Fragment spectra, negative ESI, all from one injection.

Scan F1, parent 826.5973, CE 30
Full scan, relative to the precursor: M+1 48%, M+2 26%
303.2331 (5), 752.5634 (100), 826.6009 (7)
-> Lipid PC O-36:4 (C44H82NO7P, [M+CH3COO]-); chains and positions are not fixed. RT = 138 s.
Fragment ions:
- 826.6009: precursor
- 752.5634: C43H79NO7P- loss of C3H6O2
- 303.2331: C20H31O2-

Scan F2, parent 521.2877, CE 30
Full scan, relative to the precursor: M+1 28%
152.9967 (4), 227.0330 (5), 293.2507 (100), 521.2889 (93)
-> Fragments are those of a lysophosphatidylglycerol. Mass fits LPG 19:2, C25H47O9P, as [M-H]-. RT = 139 s.
Fragment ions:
- 521.2889: precursor
- 227.0330: C6H12O7P-
- 152.9967: C3H6O5P-

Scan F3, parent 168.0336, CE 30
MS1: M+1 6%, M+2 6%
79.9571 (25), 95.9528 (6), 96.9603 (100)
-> C4H10NO4S-; most likely C4H11NO4S as [M-H]-. No structure assigned. Class: Organic sulfuric acids and derivatives. RT = 143 s.
Ranked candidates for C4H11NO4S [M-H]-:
- [2-(dimethylamino)ethoxy]sulfonic acid, CN(C)CCOS(=O)(=O)O 18%
- 2-(ethylamino)ethyl hydrogen sulfate, CCNCCOS(=O)(=O)O 7%
- (2-amino-2-methylpropyl) hydrogen sulfate, CC(C)(N)COS(=O)(=O)O 3%
- not listed 72%
Fragment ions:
- 96.9603: HO4S- loss of C4H9N

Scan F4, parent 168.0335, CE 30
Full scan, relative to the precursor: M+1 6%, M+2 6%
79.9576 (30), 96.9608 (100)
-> C4H10NO4S-; most likely C4H11NO4S as [M-H]-. No structure assigned. Class: Organic sulfuric acids and derivatives. RT = 144 s.
Ranked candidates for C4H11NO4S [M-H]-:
- [2-(dimethylamino)ethoxy]sulfonic acid, CN(C)CCOS(=O)(=O)O 18%
- 2-(ethylamino)ethyl hydrogen sulfate, CCNCCOS(=O)(=O)O 7%
- (2-amino-2-methylpropyl) hydrogen sulfate, CC(C)(N)COS(=O)(=O)O 3%
- not listed 72%
Fragment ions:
- 96.9608: HO4S- loss of C4H9N

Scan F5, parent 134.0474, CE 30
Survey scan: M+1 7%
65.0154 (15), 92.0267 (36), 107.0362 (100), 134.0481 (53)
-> Putatively Adenine (C5H5N5, [M-H]-): c1(N)ncnc2[nH]cnc12. Class: Organoheterocyclic compounds > Imidazopyrimidines. RT = 150 s.
Fragment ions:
- 134.0481: precursor
- 107.0362: C4H3N4- loss of HCN
- 65.0154: C3HN2- loss of C2H3N3

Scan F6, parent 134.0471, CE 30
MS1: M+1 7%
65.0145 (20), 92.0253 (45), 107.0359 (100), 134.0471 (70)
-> Adenine, C5H5N5, [M-H]-, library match (level 2). SMILES Nc1ncnc2[nH]cnc12. Compound class: Imidazopyrimidines. RT = 151 s.
Fragment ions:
- 134.0471: precursor
- 107.0359: C4H3N4- loss of HCN
- 92.0253: C4H2N3- loss of CH2N2
- 65.0145: C3HN2- loss of C2H3N3

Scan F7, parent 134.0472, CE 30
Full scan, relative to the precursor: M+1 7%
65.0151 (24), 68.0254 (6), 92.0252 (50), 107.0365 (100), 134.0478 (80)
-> [M-H]-, C5H5N5, Nc1ncnc2[nH]cnc12, Adenine [level 2]. Class: Imidazopyrimidines. RT = 155 s.
Fragment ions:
- 134.0478: precursor
- 107.0365: C4H3N4- loss of HCN
- 92.0252: C4H2N3- loss of CH2N2
- 65.0151: C3HN2- loss of C2H3N3

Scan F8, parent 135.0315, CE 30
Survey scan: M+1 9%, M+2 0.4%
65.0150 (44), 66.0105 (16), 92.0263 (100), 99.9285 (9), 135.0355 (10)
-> C5H3N4O-; most likely C5H4N4O as [M-H]-. No structure assigned. Class: Imidazopyrimidines. RT = 166 s.
Ranked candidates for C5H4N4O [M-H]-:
- Hypoxanthine, Oc1ncnc2nc[nH]c12 26%
- Allopurinol, Oc1ncnc2n[nH]cc12 16%
- 2-Hydroxypurine, O=c1ncc2[nH]cnc2[nH]1 5%
- not listed 53%
Fragment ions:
- 92.0263: C4H2N3- loss of HNCO
- 65.0150: C3HN2- loss of C2H2N2O

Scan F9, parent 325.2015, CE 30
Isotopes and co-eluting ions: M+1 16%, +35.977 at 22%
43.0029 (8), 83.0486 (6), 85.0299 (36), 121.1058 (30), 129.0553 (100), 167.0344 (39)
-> Composition C18H29O5-; not identified further. Possibly formed in the source. RT = 176 s.
Fragment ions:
- 167.0344: C8H7O4- loss of C10H22O
- 129.0553: C6H9O3- loss of C12H20O2
- 85.0299: C4H5O2-

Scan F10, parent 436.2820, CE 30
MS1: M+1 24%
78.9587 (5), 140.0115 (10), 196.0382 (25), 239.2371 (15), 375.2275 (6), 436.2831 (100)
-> Composition C21H43NO6P-; not identified further. Class: Glycerophospholipids. RT = 176 s.
Fragment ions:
- 436.2831: precursor
- 239.2371: C16H31O- loss of C5H12NO5P
- 196.0382: C5H11NO5P-
- 140.0115: C2H7NO4P-
- 78.9587: O3P-

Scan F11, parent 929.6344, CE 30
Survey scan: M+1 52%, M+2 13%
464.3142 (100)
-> Composition C46H95N2O12P2-; not identified further. Class: Glycerophospholipids. This ion alone may not settle the call. RT = 178 s.
Fragment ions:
- 464.3142: C23H47NO6P-

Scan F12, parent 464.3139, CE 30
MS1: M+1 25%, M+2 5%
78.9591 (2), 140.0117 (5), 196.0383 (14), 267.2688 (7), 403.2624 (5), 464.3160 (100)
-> Composition C23H47NO6P-; not identified further. Class: Glycerophospholipids. RT = 178 s.
Fragment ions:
- 464.3160: precursor
- 403.2624: C21H40O5P- loss of C2H7NO
- 267.2688: C18H35O- loss of C5H12NO5P
- 196.0383: C5H11NO5P-
- 140.0117: C2H7NO4P-
- 78.9591: O3P-

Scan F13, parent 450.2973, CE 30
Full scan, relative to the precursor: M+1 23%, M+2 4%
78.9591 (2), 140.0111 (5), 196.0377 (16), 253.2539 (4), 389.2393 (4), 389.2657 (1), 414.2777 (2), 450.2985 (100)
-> Composition C22H45NO6P-; not identified further. Class: Glycerophospholipids. RT = 178 s.
Fragment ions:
- 450.2985: precursor
- 414.2777: C22H41NO4P- loss of 2 H2O
- 253.2539: C17H33O- loss of C5H12NO5P
- 196.0377: C5H11NO5P-
- 140.0111: C2H7NO4P-
- 78.9591: O3P-

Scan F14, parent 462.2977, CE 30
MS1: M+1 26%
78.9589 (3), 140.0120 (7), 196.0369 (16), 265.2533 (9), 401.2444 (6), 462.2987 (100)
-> Composition C23H45NO6P-; not identified further. Class: Glycerophospholipids. RT = 179 s.
Fragment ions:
- 462.2987: precursor
- 401.2444: C21H38O5P- loss of C2H7NO
- 265.2533: C18H33O- loss of C5H12NO5P
- 196.0369: C5H11NO5P-
- 140.0120: C2H7NO4P-
- 78.9589: O3P-

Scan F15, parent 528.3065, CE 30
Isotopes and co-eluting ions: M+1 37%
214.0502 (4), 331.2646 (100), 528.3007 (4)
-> [M-H]- of LPE 22:4, C27H48NO7P (rule-based lipid annotation). RT = 179 s.
Fragment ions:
- 331.2646: C22H35O2- loss of C5H12NO5P
- 214.0502: C12H8NO3-

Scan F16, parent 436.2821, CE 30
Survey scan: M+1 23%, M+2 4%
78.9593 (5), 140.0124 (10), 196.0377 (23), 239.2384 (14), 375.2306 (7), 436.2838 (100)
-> Composition C21H43NO6P-; not identified further. Class: Glycerophospholipids. RT = 180 s.
Fragment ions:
- 436.2838: precursor
- 375.2306: C19H36O5P- loss of C2H7NO
- 239.2384: C16H31O- loss of C5H12NO5P
- 196.0377: C5H11NO5P-
- 140.0124: C2H7NO4P-
- 78.9593: O3P-

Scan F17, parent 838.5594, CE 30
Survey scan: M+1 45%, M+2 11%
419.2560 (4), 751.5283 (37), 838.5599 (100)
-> Lipid PS 40:4 (C46H82NO10P, [M-H]-); chains and positions are not fixed. RT = 181 s.
Fragment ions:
- 838.5599: precursor
- 751.5283: C43H76O8P- loss of C3H5NO2
- 419.2560: C21H40O6P-

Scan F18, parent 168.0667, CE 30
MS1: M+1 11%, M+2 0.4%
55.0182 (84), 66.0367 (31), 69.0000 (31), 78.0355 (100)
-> C8H10NO3-; most likely C8H11NO3 as [M-H]-. No structure assigned. RT = 187 s.
Ranked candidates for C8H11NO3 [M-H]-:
- 1-(2-hydroxyethyl)-2H-pyridine-5-carboxylic acid, O=C(O)C1=CN(CCO)CC=C1 37%
- CCOC(=O)C(C#N)=C(C)CO (in silico) 5%
- not listed 58%
Fragment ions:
- 78.0355: C5H4N- loss of C3H6O3
- 55.0182: C3H3O- loss of C5H7NO2

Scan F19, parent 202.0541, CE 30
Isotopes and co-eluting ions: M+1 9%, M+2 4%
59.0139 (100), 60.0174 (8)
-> The ion is best explained as C8H12NO3S-. RT = 187 s.
Fragment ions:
- 59.0139: C2H3O2- loss of C6H9NOS

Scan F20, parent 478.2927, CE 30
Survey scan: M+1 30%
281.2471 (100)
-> Lipid: LPE 18:1 (C23H46NO7P, [M-H]-). RT = 189 s.
Fragment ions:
- 281.2471: C18H33O2- loss of C5H12NO5P

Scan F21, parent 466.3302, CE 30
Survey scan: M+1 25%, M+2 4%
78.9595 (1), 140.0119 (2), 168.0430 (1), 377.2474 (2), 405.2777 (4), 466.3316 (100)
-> Composition C23H49NO6P-; not identified further. RT = 191 s.
Fragment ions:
- 466.3316: precursor
- 405.2777: C21H42O5P- loss of C2H7NO
- 377.2474: C19H38O5P- loss of C4H11NO
- 168.0430: C4H11NO4P-
- 140.0119: C2H7NO4P-
- 78.9595: O3P-

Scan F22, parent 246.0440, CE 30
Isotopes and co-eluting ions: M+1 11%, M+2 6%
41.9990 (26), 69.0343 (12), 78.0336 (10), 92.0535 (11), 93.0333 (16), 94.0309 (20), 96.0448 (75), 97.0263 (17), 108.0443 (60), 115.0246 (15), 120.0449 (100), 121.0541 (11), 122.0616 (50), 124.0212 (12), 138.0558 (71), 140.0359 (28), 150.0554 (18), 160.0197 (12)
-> C9H12NO5S-; most likely C9H13NO5S as [M-H]-. No structure assigned. RT = 192 s.
Fragment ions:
- 150.0554: C8H8NO2- loss of CH4O3S
- 140.0359: C6H6NO3- loss of C3H6O2S
- 138.0558: C7H8NO2- loss of C2H4O3S
- 122.0616: C7H8NO- loss of C2H4O4S
- 121.0541: C7H7NO-•
- 120.0449: C7H6NO- loss of C2H6O4S
- 96.0448: C5H6NO- loss of C4H6O4S
- 69.0343: C4H5O- loss of C5H7NO4S
- 41.9990: CNO-

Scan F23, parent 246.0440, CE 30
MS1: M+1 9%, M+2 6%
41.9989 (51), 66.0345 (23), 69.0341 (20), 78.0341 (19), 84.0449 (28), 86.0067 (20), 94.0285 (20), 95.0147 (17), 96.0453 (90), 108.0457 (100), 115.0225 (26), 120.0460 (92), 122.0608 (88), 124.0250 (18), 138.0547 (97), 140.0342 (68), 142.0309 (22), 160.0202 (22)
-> C9H12NO5S-; most likely C9H13NO5S as [M-H]-. No structure assigned. RT = 192 s.
Fragment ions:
- 124.0250: C2H6NO5- loss of C7H6S
- 122.0608: C7H8NO- loss of C2H4O4S
- 120.0460: C7H6NO- loss of C2H6O4S
- 115.0225: C5H7OS- loss of C4H5NO4
- 108.0457: C6H6NO- loss of C3H6O4S
- 96.0453: C5H6NO- loss of C4H6O4S
- 95.0147: C5H3O2- loss of C4H9NO3S
- 86.0067: C3H4NS- loss of C6H8O5
- 84.0449: C4H6NO- loss of C5H6O4S
- 78.0341: C5H4N- loss of C4H8O5S
- 69.0341: C4H5O- loss of C5H7NO4S
- 66.0345: C4H4N- loss of C5H8O5S
- 41.9989: CNO-

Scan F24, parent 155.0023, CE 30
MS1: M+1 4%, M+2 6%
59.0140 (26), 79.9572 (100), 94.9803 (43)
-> Composition C3H7O5S-; not identified further. Class: Organic sulfonic acids and derivatives. RT = 202 s.
Fragment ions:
- 94.9803: CH3O3S- loss of C2H4O2
- 59.0140: C2H3O2- loss of CH4O3S

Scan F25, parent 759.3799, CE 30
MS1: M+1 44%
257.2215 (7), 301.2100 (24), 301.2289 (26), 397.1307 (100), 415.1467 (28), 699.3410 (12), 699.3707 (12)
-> Formula only (level 4): C40H50F2N8O5, [M-H]-. RT = 202 s.
Fragment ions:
- 699.3410: C37H44FN8O5- loss of C3H5F
- 257.2215: C10H25N8-

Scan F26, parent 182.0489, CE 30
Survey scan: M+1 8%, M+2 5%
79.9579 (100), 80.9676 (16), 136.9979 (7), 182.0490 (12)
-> C5H12NO4S-; most likely C5H13NO4S as [M-H]-. No structure assigned. Class: Organic sulfonic acids and derivatives. RT = 217 s.
Ranked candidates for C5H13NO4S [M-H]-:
- CN(C)C(O)CCS(=O)(=O)O (in silico) 14%
- not listed 86%

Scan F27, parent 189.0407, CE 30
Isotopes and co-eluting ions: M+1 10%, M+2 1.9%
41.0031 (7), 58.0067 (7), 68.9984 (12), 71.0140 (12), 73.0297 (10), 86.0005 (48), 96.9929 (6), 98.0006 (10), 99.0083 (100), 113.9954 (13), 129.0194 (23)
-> Composition C7H9O6-; not identified further. RT = 219 s.
Fragment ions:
- 129.0194: C5H5O4- loss of C2H4O2
- 113.9954: C4H2O4-•
- 99.0083: C4H3O3- loss of C3H6O3
- 98.0006: C4H2O3-•
- 96.9929: C4HO3- loss of C3H8O3
- 73.0297: C3H5O2- loss of C4H4O4
- 71.0140: C3H3O2- loss of C4H6O4
- 68.9984: C3HO2- loss of C4H8O4
- 41.0031: C2HO- loss of C5H8O5

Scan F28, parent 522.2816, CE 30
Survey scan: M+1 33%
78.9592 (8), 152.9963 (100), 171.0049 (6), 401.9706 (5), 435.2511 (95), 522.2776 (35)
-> Lipid LPS 18:1 (C24H46NO9P, [M-H]-); chains and positions are not fixed. RT = 225 s.
Fragment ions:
- 522.2776: precursor
- 435.2511: C21H40O7P- loss of C3H5NO2
- 152.9963: C3H6O5P-
- 78.9592: O3P-

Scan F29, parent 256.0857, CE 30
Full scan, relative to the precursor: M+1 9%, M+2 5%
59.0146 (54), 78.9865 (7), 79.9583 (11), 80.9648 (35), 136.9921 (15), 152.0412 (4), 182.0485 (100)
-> Precursor ion composition C8H18NO6S-; no structure assigned. RT = 227 s.
Fragment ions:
- 182.0485: C5H12NO4S- loss of C3H6O2
- 136.9921: C3H5O4S- loss of C5H13NO2
- 80.9648: HO3S- loss of C8H17NO3
- 78.9865: CH3O2S- loss of C7H15NO4
- 59.0146: C2H3O2- loss of C6H15NO4S

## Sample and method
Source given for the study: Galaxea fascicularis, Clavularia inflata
Acquired on: ABI Sciex 6600 TripleTOF
Study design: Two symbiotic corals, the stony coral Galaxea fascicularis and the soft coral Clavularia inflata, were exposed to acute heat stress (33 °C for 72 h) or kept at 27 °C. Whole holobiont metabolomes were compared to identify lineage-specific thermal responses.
Material: whole coral holobiont
Method: HILIC, negative mode
Treatment: control (27 °C)
Time: 72 h
Study: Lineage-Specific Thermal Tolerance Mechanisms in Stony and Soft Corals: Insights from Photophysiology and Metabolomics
